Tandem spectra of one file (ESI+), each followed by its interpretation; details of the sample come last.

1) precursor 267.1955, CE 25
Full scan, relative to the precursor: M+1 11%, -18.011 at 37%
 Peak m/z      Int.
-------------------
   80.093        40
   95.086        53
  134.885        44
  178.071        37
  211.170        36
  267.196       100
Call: No confident match or formula. Observed at 153 s.

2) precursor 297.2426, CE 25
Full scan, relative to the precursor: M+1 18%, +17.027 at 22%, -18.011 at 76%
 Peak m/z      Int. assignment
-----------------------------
   80.949        20
   81.070        28   C6H9+
   95.086        45  C7H11+
  121.101        17  C9H13+
  123.963        17
  135.116        21
  243.211        18
  251.238        16 C17H31O+
  261.222        24 C18H29O+
  279.233       100 C18H31O2+
Call: Composition C18H33O3+; not identified further. Confidence 1.00. Observed at 156 s.

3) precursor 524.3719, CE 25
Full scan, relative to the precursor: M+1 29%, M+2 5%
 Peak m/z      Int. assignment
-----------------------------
   86.097         5 C5H12N+
  104.108        77 C5H14NO+
  184.074       100 C5H15NO4P+
  204.968         2
  239.054         2
  258.108         2
  341.308         2
  506.364        11 C26H53NO6P+
  514.914         2
  524.371        27 C26H55NO7P+ (precursor)
Call: Level 3: LPC 18:0 | C26H54NO7P | [M+H]+. Observed at 160 s.

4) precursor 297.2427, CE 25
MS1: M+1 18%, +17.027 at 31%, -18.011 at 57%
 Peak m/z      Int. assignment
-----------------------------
   81.071        22   C6H9+
   95.086        42  C7H11+
  121.102        31  C9H13+
  234.947        19
  256.864        19
  261.223        28 C18H29O+
  262.799        19
  279.233       100 C18H31O2+
  286.100        19
  297.241        26 C18H33O3+ (precursor)
Call: Composition C18H33O3+; not identified further. Confidence 1.00. Observed at 164 s.

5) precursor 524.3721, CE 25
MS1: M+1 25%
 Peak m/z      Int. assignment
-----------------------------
   86.097         5 C5H12N+
  104.107        80 C5H14NO+
  119.143         4
  131.022         5
  131.933         4
  184.073       100 C5H15NO4P+
  300.773         5
  424.043         5
  506.361        10
  524.376        22 C26H55NO7P+ (precursor)
Call: [M+H]+ of LPC 18:0, C26H54NO7P (rule-based lipid annotation). Observed at 168 s.

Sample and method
Sample origin: Homo sapiens
MS platform: Thermo Q Exactive Orbitrap
Sample: blank or medium control
Material: renal cancer cells
Strain: RCC4
Method: positive ion mode
Extract: methanol-chloroform lipid extraction
Genotype: control shRNA (shNC)
Medium: DMEM with 10% fetal bovine serum
Dataset: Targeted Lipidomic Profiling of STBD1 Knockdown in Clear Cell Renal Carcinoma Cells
